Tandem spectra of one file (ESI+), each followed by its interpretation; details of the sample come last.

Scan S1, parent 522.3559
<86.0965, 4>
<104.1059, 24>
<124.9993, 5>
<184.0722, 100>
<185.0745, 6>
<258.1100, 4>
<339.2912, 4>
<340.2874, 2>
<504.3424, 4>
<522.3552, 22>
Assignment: lysophosphatidylcholine; LPC 18:1; C26H52NO7P; [M+H]+. Double-bond position and branching are not determined. Retention 402 s.
Peaks:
- 522.3552 C26H53NO7P+ (precursor)
- 184.0722 C5H15NO4P+
- 124.9993 C2H6O4P+
- 104.1059 C5H14NO+

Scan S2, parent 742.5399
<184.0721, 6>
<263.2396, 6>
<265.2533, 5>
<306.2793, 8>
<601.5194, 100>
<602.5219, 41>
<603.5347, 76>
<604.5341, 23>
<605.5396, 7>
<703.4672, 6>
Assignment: The ion is C41H77NO8P+. Confidence 0.99. Retention 551 s.
Peaks:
- 603.5347 C39H71O4+
- 601.5194 C39H69O4+
- 306.2793 C20H36NO+
- 265.2533 C18H33O+
- 184.0721 C5H15NO4P+

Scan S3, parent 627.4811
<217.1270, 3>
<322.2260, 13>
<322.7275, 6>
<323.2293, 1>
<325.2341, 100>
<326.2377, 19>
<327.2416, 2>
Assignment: The ion is C34H68NaO8+. Likely class: Glycerolipids. Confidence 0.99. Retention 433 s.

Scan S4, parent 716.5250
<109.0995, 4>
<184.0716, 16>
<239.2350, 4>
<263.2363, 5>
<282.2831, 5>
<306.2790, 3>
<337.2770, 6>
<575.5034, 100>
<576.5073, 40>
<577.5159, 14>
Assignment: The ion is C39H75NO8P+. Likely class: Glycerophospholipids. Confidence 1.00. Retention 544 s.
Peaks:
- 577.5159 C37H69O4+
- 575.5034 C37H67O4+
- 263.2363 C18H31O+
- 184.0716 C5H15NO4P+
- 109.0995 C8H13+

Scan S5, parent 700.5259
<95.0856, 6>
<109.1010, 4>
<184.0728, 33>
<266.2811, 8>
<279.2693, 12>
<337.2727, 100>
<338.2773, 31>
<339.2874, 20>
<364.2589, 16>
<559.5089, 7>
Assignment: The ion is C39H75NO7P+. Confidence 1.00. Retention 580 s.
Peaks:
- 559.5089 C37H67O3+
- 339.2874 C21H39O3+
- 337.2727 C21H37O3+
- 279.2693 C19H35O+
- 266.2811 C18H36N+
- 184.0728 C5H15NO4P+
- 109.1010 C8H13+
- 95.0856 C7H11+

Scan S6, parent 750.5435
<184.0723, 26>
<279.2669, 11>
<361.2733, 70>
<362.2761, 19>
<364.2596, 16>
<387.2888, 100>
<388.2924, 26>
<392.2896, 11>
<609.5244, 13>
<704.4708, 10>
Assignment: The ion is C43H77NO7P+. Confidence 1.00. Retention 557 s.
Peaks:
- 609.5244 C41H69O3+
- 387.2888 C25H39O3+
- 361.2733 C23H37O3+
- 279.2669 C19H35O+
- 184.0723 C5H15NO4P+

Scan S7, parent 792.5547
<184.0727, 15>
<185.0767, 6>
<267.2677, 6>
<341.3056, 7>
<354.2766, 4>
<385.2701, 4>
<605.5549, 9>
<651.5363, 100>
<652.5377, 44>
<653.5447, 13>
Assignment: The ion is C45H79NO8P+. Confidence 0.94. Retention 580 s.
Peaks:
- 653.5447 C43H73O4+
- 651.5363 C43H71O4+
- 267.2677 C18H35O+
- 184.0727 C5H15NO4P+

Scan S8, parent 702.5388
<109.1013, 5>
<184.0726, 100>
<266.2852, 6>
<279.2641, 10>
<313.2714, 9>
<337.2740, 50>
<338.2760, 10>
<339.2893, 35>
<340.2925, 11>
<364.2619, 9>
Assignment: The ion is C39H77NO7P+. Likely class: Glycerophospholipids. Confidence 0.96. Retention 574 s.
Peaks:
- 339.2893 C21H39O3+
- 337.2740 C21H37O3+
- 313.2714 C19H37O3+
- 266.2852 C18H36N+
- 184.0726 C5H15NO4P+
- 109.1013 C8H13+

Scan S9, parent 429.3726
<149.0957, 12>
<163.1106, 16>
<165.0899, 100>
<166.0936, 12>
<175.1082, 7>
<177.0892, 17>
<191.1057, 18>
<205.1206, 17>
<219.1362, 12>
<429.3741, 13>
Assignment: The ion is C29H49O2+. Confidence 0.99. Retention 611 s.
Peaks:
- 429.3741 C29H49O2+ (precursor)
- 219.1362 C14H19O2+
- 205.1206 C13H17O2+
- 191.1057 C12H15O2+
- 177.0892 C11H13O2+
- 165.0899 C10H13O2+
- 163.1106 C11H15O+
- 149.0957 C10H13O+

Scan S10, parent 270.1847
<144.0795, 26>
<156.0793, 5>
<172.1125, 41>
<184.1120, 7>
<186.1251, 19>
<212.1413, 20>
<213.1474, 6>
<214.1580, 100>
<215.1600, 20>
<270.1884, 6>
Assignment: Ion C18H24NO+, likely [M+H]+ of C18H23NO; structure open. Confidence 0.90. Retention 426 s.
Peaks:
- 214.1580 C15H20N+
- 212.1413 C15H18N+
- 186.1251 C13H16N+
- 184.1120 C13H14N+
- 172.1125 C12H14N+
- 156.0793 C11H10N+
- 144.0795 C10H10N+

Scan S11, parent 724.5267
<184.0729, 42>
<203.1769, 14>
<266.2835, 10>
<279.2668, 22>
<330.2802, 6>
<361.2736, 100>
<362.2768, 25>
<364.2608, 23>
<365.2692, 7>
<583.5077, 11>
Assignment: The ion is C41H75NO7P+. Confidence 0.99. Retention 544 s.
Peaks:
- 583.5077 C39H67O3+
- 361.2736 C23H37O3+
- 330.2802 C22H36NO+
- 279.2668 C19H35O+
- 266.2835 C18H36N+
- 203.1769 C15H23+
- 184.0729 C5H15NO4P+

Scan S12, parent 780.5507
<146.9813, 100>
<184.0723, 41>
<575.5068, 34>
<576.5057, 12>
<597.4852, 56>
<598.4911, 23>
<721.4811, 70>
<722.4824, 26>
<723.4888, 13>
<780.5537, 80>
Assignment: Ion C42H80NNaO8P+, likely [M+Na]+ of C42H80NO8P; structure open. Confidence 0.94. Retention 505 s.
Peaks:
- 780.5537 C42H80NNaO8P+ (precursor)
- 723.4888 C39H73NaO8P+
- 146.9813 C2H5NaO4P+

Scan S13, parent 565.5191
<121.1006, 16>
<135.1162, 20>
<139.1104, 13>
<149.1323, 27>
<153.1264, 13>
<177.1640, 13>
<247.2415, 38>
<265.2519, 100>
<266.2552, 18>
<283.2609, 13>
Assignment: The ion is C36H69O4+. Confidence 1.00. Retention 512 s.
Peaks:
- 283.2609 C18H35O2+
- 265.2519 C18H33O+
- 247.2415 C18H31+
- 177.1640 C13H21+
- 153.1264 C10H17O+
- 149.1323 C11H17+
- 139.1104 C9H15O+
- 135.1162 C10H15+
- 121.1006 C9H13+

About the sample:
Source: Homo sapiens
MS platform: maXis
Preparation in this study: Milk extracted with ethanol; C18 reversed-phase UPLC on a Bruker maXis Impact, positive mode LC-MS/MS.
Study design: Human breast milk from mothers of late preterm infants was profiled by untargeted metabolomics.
Extract: ethanol
Material: breast milk
Clinical group: healthy
Method: C18 RP-UPLC, positive mode, Bruker maXis Impact
